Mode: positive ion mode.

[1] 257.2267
81.070;3164 = C6H9+
91.055;5337 = C7H7+
93.069;4019 = C7H9+
95.086;3948 = C7H11+
105.070;8193 = C8H9+
107.085;4644 = C8H11+
109.099;3999
119.086;5356 = C9H11+
131.085;6606 = C10H11+
133.101;3442 = C10H13+
145.103;7202
147.118;3496 = C11H15+
159.120;4036
161.132;2869 = C12H17+ (loss of C7H12)
167.074;2487
187.149;4036
201.162;4800
257.227;10000 = C19H29+ precursor
-> The ion is C19H29+. Eluted at 10.9 min.

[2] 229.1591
91.054;8008 = C7H7+
93.069;5420 = C7H9+
95.085;7974 = C7H11+
105.070;9067 = C8H9+
107.086;4548 = C8H11+
109.099;4299
109.105;4111
117.068;3894
119.085;5078 = C9H11+
129.069;4299
131.085;6543 = C10H11+ (loss of C6H10O)
133.101;3862 = C10H13+ (loss of C6H8O)
145.101;10000 = C11H13+ (loss of C5H8O)
157.102;4424 = C12H13+ (loss of C4H8O)
159.118;4609
169.101;3677 = C13H13+ (loss of C3H8O)
201.170;4175
229.159;8755 = C16H21O+ precursor
-> The ion is C16H21O+. Eluted at 10.9 min.

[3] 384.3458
57.069;678 = C4H9+
69.069;426 = C5H9+
81.070;541 = C6H9+
83.085;1288 = C6H11+
95.086;972 = C7H11+
97.101;1840 = C7H13+
100.076;635 = C5H10NO+
107.086;533 = C8H11+
109.102;762 = C8H13+
111.081;845 = C7H11O+
111.116;676 = C8H15+
114.093;732
121.101;656 = C9H13+
303.303;862
321.315;1804 = C22H41O+ (loss of CH5NO2)
321.322;1451
338.341;10000 = C22H44NO+ (loss of CH2O2)
339.346;2201
-> Likely formula C23H45NO3 ([M+H]+, ion C23H46NO3+). Eluted at 11.0 min.

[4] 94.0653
51.023;115 = C4H3+ (loss of C2H5N)
52.030;317
53.039;923 = C4H5+ (loss of C2H3N)
55.055;106 = C4H7+ (loss of C2HN)
61.928;106
67.043;96
67.057;144
78.025;154
78.033;615 = C5H4N+ (loss of CH4)
79.042;87
80.046;96
91.051;144
94.065;10000 = C6H8N+ precursor
-> The ion is C6H8N+. Likely class: Pyridines and derivatives. Eluted at 11.0 min.

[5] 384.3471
55.054;596 = C4H7+
57.070;1125 = C4H9+
69.070;863 = C5H9+
81.070;515 = C6H9+
83.086;1058 = C6H11+
95.086;779 = C7H11+
97.065;548 = C6H9O+
97.102;1281 = C7H13+
100.076;707 = C5H10NO+
109.102;479 = C8H13+
114.091;624 = C6H12NO+
121.102;537 = C9H13+
135.117;515 = C10H15+
303.305;809 = C22H39+ (loss of CH7NO3)
321.316;1844 = C22H41O+ (loss of CH5NO2)
322.318;506
338.342;10000 = C22H44NO+ (loss of CH2O2)
339.346;2352
-> Likely formula C23H45NO3 ([M+H]+, ion C23H46NO3+). Eluted at 11.0 min.

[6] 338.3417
57.069;5171 = C4H9+
69.070;3501 = C5H9+
81.070;3420 = C6H9+
83.085;5449 = C6H11+
95.086;4119 = C7H11+
97.065;3118 = C6H9O+
97.101;8486 = C7H13+
100.075;3408 = C5H10NO+
107.085;3223 = C8H11+
109.100;3909 = C8H13+
111.080;3052 = C7H11O+
111.118;5552 = C8H15+
114.090;3987 = C6H12NO+
121.101;3315 = C9H13+
128.108;4158 = C7H14NO+
135.117;3052 = C10H15+
321.314;4685 = C22H41O+ (loss of NH3)
338.342;10000 = C22H44NO+ precursor
-> C22H43NO, seen as [M+H]+: FA 22:1 amide. Double-bond position and branching are not determined. Co-elutes with scan 3, which gives this ion as a fragment: possibly formed in the source. Eluted at 11.0 min.

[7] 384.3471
55.054;637 = C4H7+
57.070;992 = C4H9+
69.069;786 = C5H9+
71.085;438 = C5H11+
81.070;468 = C6H9+
83.085;941 = C6H11+
95.085;629 = C7H11+
97.101;1165 = C7H13+
100.075;593 = C5H10NO+
109.101;462 = C8H13+
111.117;402 = C8H15+
114.091;508 = C6H12NO+
135.117;443 = C10H15+
303.305;707 = C22H39+ (loss of CH7NO3)
321.315;1686 = C22H41O+ (loss of CH5NO2)
322.318;374
338.340;10000 = C22H44NO+ (loss of CH2O2)
339.344;2250
-> Likely formula C23H45NO3 ([M+H]+, ion C23H46NO3+). Eluted at 11.0 min.
Ranked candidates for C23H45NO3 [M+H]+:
  9% 23-amino-23-oxotricosanoic acid, NC(=O)CCCCCCCCCCCCCCCCCCCCCC(=O)O
  5% 2-amino-8-oxotricosanoic acid, CCCCCCCCCCCCCCCC(=O)CCCCCC(N)C(=O)O
  86% none of these

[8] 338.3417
55.055;4856 = C4H7+
57.070;4668 = C4H9+
69.070;3328 = C5H9+
81.070;3098 = C6H9+
83.085;6562 = C6H11+
95.085;5117 = C7H11+
97.064;2627 = C6H9O+
97.101;8184 = C7H13+
100.075;2842 = C5H10NO+
109.101;4070 = C8H13+
111.117;4771 = C8H15+
114.092;4148 = C6H12NO+
121.101;3379 = C9H13+
128.106;2483
135.116;2866 = C10H15+
303.307;3352
321.312;4719
338.340;10000 = C22H44NO+ precursor
-> The ion is C22H44NO+. Eluted at 11.0 min.

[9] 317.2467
69.069;5225 = C5H9+
81.070;3311 = C6H9+
91.054;5391 = C7H7+
93.069;3369 = C7H9+
95.086;4612 = C7H11+
105.070;10000 = C8H9+
107.085;4148 = C8H11+
109.102;4272 = C8H13+
119.086;4199 = C9H11+
123.118;2505 = C9H15+
131.086;6221 = C10H11+
133.101;4038 = C10H13+
143.086;4480 = C11H11+
145.101;5410 = C11H13+
147.116;3000 = C11H15+
157.101;2888 = C12H13+
159.118;2651 = C12H15+
161.096;2715 = C11H13O+
-> The ion is C21H33O2+. Eluted at 11.0 min.

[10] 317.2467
69.070;5303 = C5H9+
81.070;4370 = C6H9+
91.054;4487 = C7H7+
93.069;4170 = C7H9+
95.085;4587 = C7H11+
105.070;10000 = C8H9+
107.085;4270 = C8H11+
109.101;4697 = C8H13+
119.085;5703 = C9H11+
121.101;2773 = C9H13+
131.086;5659 = C10H11+
133.101;4944 = C10H13+
143.085;3794 = C11H11+
145.101;6504 = C11H13+
147.116;2634 = C11H15+
155.085;3174 = C12H11+
159.116;3162 = C12H15+
161.095;4158 = C11H13O+
-> The ion is C21H33O2+. Eluted at 11.1 min.

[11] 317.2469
69.070;6875 = C5H9+
79.054;3005 = C6H7+
81.070;5054 = C6H9+
91.054;5898 = C7H7+
93.070;4834 = C7H9+
95.086;5483 = C7H11+
105.070;10000 = C8H9+
107.086;4380 = C8H11+
109.102;6724 = C8H13+
119.086;6343 = C9H11+
131.085;6831 = C10H11+
133.102;5664 = C10H13+
143.086;3472 = C11H11+
145.101;5796 = C11H13+
147.118;3076 = C11H15+
157.102;3040
159.117;3408 = C12H15+
161.096;3054 = C11H13O+
-> The ion is C21H33O2+. Eluted at 11.1 min.

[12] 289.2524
69.070;1108 = C5H9+
79.054;1982 = C6H7+
81.070;5620 = C6H9+
91.054;1818 = C7H7+
93.070;4844 = C7H9+
95.086;6704 = C7H11+
105.069;4229 = C8H9+
107.086;4780 = C8H11+
109.102;4329 = C8H13+
119.086;1677 = C9H11+
121.101;10000 = C9H13+
123.117;1273 = C9H15+
133.101;1396 = C10H13+
135.117;2593 = C10H15+
147.118;1484
149.133;2476 = C11H17+
180.080;1788
271.244;1355
-> The ion is C20H33O+. Likely class: Prenol lipids. Eluted at 11.1 min.

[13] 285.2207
79.053;4143 = C6H7+
81.069;4143 = C6H9+
93.070;6406 = C7H9+
95.085;7979 = C7H11+
105.070;10000 = C8H9+
109.101;5786 = C8H13+
120.095;4314
131.085;8218 = C10H11+
143.085;4143 = C11H11+
144.081;5718
145.100;5513 = C11H13+
159.116;4211 = C12H15+
180.080;8184
183.115;4075
211.145;4006
215.149;6060
267.210;4075 = C20H27+ (loss of H2O)
285.223;9966 = C20H29O+ precursor
-> The ion is C20H29O+. Eluted at 11.1 min.
Ranked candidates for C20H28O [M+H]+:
  25% 3,4-didehydro retinol, CC(C=CC1=C(C)C=CCC1(C)C)=CC=CC(C)=CCO
  75% none of these

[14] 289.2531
79.054;1351 = C6H7+
81.070;6240 = C6H9+
91.054;1857 = C7H7+
93.070;4353 = C7H9+
95.085;6997 = C7H11+
105.069;3357 = C8H9+
107.085;5347 = C8H11+
109.101;4912 = C8H13+
119.085;2756 = C9H11+
121.101;10000 = C9H13+
123.117;1912 = C9H15+
131.085;1470 = C10H11+
135.116;2212 = C10H15+
147.117;1532 = C11H15+
149.136;1746
161.131;1366
180.081;1335
271.240;1975
-> The ion is C20H33O+. Eluted at 11.1 min.

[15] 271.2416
81.070;5610 = C6H9+
93.069;3540 = C7H9+
95.087;4490
105.069;4438 = C8H9+
107.086;3391 = C8H11+
109.101;6011 = C8H13+
119.085;5488 = C9H11+
121.101;6909 = C9H13+
131.084;3467
133.101;3591 = C10H13+
145.100;4739 = C11H13+
147.118;3567 = C11H15+
149.132;4539 = C11H17+
159.119;3318
167.072;3491
180.081;5264
215.179;4041 = C16H23+ (loss of C4H8)
271.242;10000 = C20H31+ precursor
-> The ion is C20H31+. Eluted at 11.1 min.

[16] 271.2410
79.055;2825 = C6H7+
93.072;2209
95.086;4214 = C7H11+
105.070;4192 = C8H9+
107.085;5127 = C8H11+
109.101;3918 = C8H13+
119.086;4988 = C9H11+
121.102;4031 = C9H13+
123.117;4055 = C9H15+
133.100;3440 = C10H13+
145.102;4167 = C11H13+
147.117;6152 = C11H15+
159.115;2505
161.133;2505 = C12H17+
180.080;5059
187.148;2346 = C14H19+ (loss of C6H12)
215.184;3713
271.243;10000
-> The ion is C20H31+. Eluted at 11.1 min.

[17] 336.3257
55.053;4966 = C4H7+
81.069;3748 = C6H9+
83.085;8433 = C6H11+
93.070;2693 = C7H9+
95.085;10000 = C7H11+
97.100;7119 = C7H13+
100.076;1943 = C5H10NO+
109.102;4871 = C8H13+
114.091;3208 = C6H12NO+
121.105;3865
123.116;3137 = C9H15+
125.134;1897
133.098;2249
135.115;3069
149.132;1874 = C11H17+
301.287;1991
319.299;5596 = C22H39O+ (loss of NH3)
320.302;2366
-> Likely formula C22H41NO ([M+H]+, ion C22H42NO+). Eluted at 11.2 min.

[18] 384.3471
57.070;733 = C4H9+
81.069;733 = C6H9+
83.085;1542 = C6H11+
93.070;756 = C7H9+
95.085;1497 = C7H11+
97.066;748
97.101;2443 = C7H13+
100.076;1153 = C5H10NO+
107.084;695
111.080;1015 = C7H11O+
111.117;725 = C8H15+
121.101;1145 = C9H13+
123.117;740 = C9H15+
135.116;1084 = C10H15+
149.129;687
321.317;1183 = C22H41O+ (loss of CH5NO2)
338.342;10000 = C22H44NO+ (loss of CH2O2)
339.347;2847
-> Likely formula C23H45NO3 ([M+H]+, ion C23H46NO3+). Eluted at 11.2 min.

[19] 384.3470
69.069;1143 = C5H9+
81.071;1143
83.085;1387 = C6H11+
93.068;815
95.086;1525 = C7H11+
97.101;2272 = C7H13+
100.076;1044 = C5H10NO+
105.070;831 = C8H9+
109.102;1548 = C8H13+
111.080;1121 = C7H11O+
111.118;1433 = C8H15+
114.093;808
131.087;1647
135.116;999 = C10H15+
303.305;1121 = C22H39+ (loss of CH7NO3)
321.313;3035
338.342;10000 = C22H44NO+ (loss of CH2O2)
339.351;2286
-> The ion is C23H46NO3+. Eluted at 11.2 min.

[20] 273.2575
81.070;4424 = C6H9+
93.069;4802 = C7H9+
95.085;4409 = C7H11+
105.070;2090 = C8H9+
107.085;3696 = C8H11+
109.102;3435 = C8H13+
119.084;2174
121.101;3181 = C9H13+
123.116;1613 = C9H15+
133.102;1246 = C10H13+
135.117;2020 = C10H15+
137.132;2686 = C10H17+
149.132;10000 = C11H17+
161.134;980
163.149;1598 = C12H19+
180.080;1420
189.163;1265 = C14H21+ (loss of C6H12)
191.181;928
-> The ion is C20H33+. Eluted at 11.2 min.

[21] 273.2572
69.069;1130 = C5H9+
79.054;952 = C6H7+
81.070;3970 = C6H9+
91.054;1118 = C7H7+
93.069;4844 = C7H9+
95.085;5117 = C7H11+
105.070;1639 = C8H9+
107.085;4041 = C8H11+
109.102;3643 = C8H13+
119.085;1688 = C9H11+
121.101;4126 = C9H13+
123.117;2036 = C9H15+
135.116;989 = C10H15+
137.133;2798 = C10H17+
149.133;10000 = C11H17+
150.136;1465
163.149;1697 = C12H19+
273.255;1589 = C20H33+ precursor
-> The ion is C20H33+. Eluted at 11.2 min.

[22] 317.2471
81.069;3381 = C6H9+
91.054;3699 = C7H7+
93.070;2808 = C7H9+
95.085;3711 = C7H11+
105.069;10000 = C8H9+
107.085;4309 = C8H11+
109.102;4236 = C8H13+
119.085;3235 = C9H11+
121.101;2795 = C9H13+
131.084;4517
133.100;3638 = C10H13+
143.086;3638 = C11H11+
145.101;3503 = C11H13+
147.116;2405
155.085;1624 = C12H11+
159.115;2039
161.097;1514
171.117;1758 = C13H15+
-> The ion is C21H33O2+. Eluted at 11.3 min.

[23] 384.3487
81.069;859
83.086;1937 = C6H11+
95.086;1270 = C7H11+
97.101;2100 = C7H13+
105.070;1212 = C8H9+
111.116;1002 = C8H15+
114.092;840 = C6H12NO+
125.095;1193
131.085;1050 = C10H11+
135.120;1078
159.118;897
226.215;935
253.193;1155
271.213;1097
321.320;1765
322.327;1327
338.341;10000 = C22H44NO+ (loss of CH2O2)
339.353;1202
-> Likely formula C23H45NO3 ([M+H]+, ion C23H46NO3+). Eluted at 11.3 min.
Ranked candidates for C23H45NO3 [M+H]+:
  14% 23-amino-23-oxotricosanoic acid, NC(=O)CCCCCCCCCCCCCCCCCCCCCC(=O)O
  86% none of these

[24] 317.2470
81.069;3210 = C6H9+
91.054;5957 = C7H7+
95.086;3411 = C7H11+
105.070;10000 = C8H9+
107.086;3743 = C8H11+
109.101;5010 = C8H13+
117.071;3196 = C9H9+
119.084;3960
121.103;3044
131.086;4675 = C10H11+
133.101;4758 = C10H13+
143.084;4009
145.101;4924 = C11H13+
157.102;3477
161.096;3328 = C11H13O+
169.101;3379 = C13H13+
183.116;2747
201.165;3511
-> The ion is C21H33O2+. Eluted at 11.3 min.

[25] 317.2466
81.069;3516 = C6H9+
91.054;3123 = C7H7+
93.070;4751 = C7H9+
95.086;3672 = C7H11+
105.070;10000 = C8H9+
107.086;2949 = C8H11+
109.102;4956 = C8H13+
119.086;3157 = C9H11+
121.066;2795
121.102;3516
131.086;4270 = C10H11+
133.100;4185
143.086;4099 = C11H11+
145.100;6812
147.119;2573
157.101;2539 = C12H13+
159.120;5405
161.097;3242
-> The ion is C21H33O2+. Eluted at 11.3 min.

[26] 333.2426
67.054;2074 = C5H7+
79.054;1733 = C6H7+
81.070;5015 = C6H9+
91.054;10000 = C7H7+
93.070;4055 = C7H9+
95.086;2260 = C7H11+
105.069;2632 = C8H9+
107.086;4893 = C8H11+
109.100;3623
117.070;1858 = C9H9+
119.084;4397
123.116;1765 = C9H15+
131.084;1765
133.102;2817 = C10H13+
140.071;1765
147.116;2632 = C11H15+
161.134;2291
333.241;5913 = C21H33O3+ precursor
-> The ion is C21H33O3+. Eluted at 11.3 min.
Ranked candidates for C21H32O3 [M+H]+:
  11% oxymetholone, CC12CC(=CO)C(=O)CC1CCC1C2CCC2(C)C1CCC2(C)O
  7% 5beta-dihydrodeoxycorticosterone, CC12CCC(=O)CC1CCC1C2CCC2(C)C(C(=O)CO)CCC12
  3% Alfaxalone, CC(=O)C1CCC2C3CCC4CC(O)CCC4(C)C3C(=O)CC12C
  79% none of these

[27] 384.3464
57.070;1127 = C4H9+
83.085;2006 = C6H11+
93.068;1098
95.085;1390 = C7H11+
97.065;937 = C6H9O+
97.085;981
97.100;2517
100.075;1171 = C5H10NO+
107.086;1420 = C8H11+
111.081;908 = C7H11O+
121.101;1010 = C9H13+
128.107;1113 = C7H14NO+
135.119;1186
156.137;1332 = C9H18NO+
303.304;864 = C22H39+ (loss of CH7NO3)
321.311;2576
338.340;10000 = C22H44NO+ (loss of CH2O2)
339.348;2708
-> Likely formula C23H45NO3 ([M+H]+, ion C23H46NO3+). Eluted at 11.4 min.

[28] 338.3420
55.054;3901 = C4H7+
57.070;4553 = C4H9+
69.070;4399 = C5H9+
71.086;1648 = C5H11+
81.070;2444 = C6H9+
83.086;3938 = C6H11+
95.085;3013 = C7H11+
97.101;4451 = C7H13+
100.076;2410 = C5H10NO+
109.101;2124 = C8H13+
111.117;2974 = C8H15+
114.091;2583 = C6H12NO+
121.101;1599 = C9H13+
128.107;1564 = C7H14NO+
135.117;1720 = C10H15+
303.304;2369 = C22H39+ (loss of H2O + NH3)
321.314;3557 = C22H41O+ (loss of NH3)
338.342;10000 = C22H44NO+ precursor
-> The ion is C22H44NO+. Likely class: Fatty Acyls. Eluted at 11.4 min.

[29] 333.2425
67.053;3035 = C5H7+
69.070;2820 = C5H9+
79.054;7905 = C6H7+
81.069;4744 = C6H9+
91.054;6709 = C7H7+
93.070;9360 = C7H9+
95.086;10000 = C7H11+
105.070;7349 = C8H9+
107.086;4956 = C8H11+
109.100;6709 = C8H13+
119.086;5171 = C9H11+
121.101;7607 = C9H13+
130.956;2693
131.084;2693
135.119;3760
145.103;3503
161.131;2905
333.244;10000 = C21H33O3+ precursor
-> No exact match. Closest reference: FA 18:3;O ([M+H-H2O]+ 277.2162), shifted by +56.0262 (+C3H4O). That gives C21H33O3+. The scaffold is a hypothesis. Eluted at 11.5 min.

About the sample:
Species: Dictyotales
Mass spectrometer: UHPLC-ESI-MS qTof
Study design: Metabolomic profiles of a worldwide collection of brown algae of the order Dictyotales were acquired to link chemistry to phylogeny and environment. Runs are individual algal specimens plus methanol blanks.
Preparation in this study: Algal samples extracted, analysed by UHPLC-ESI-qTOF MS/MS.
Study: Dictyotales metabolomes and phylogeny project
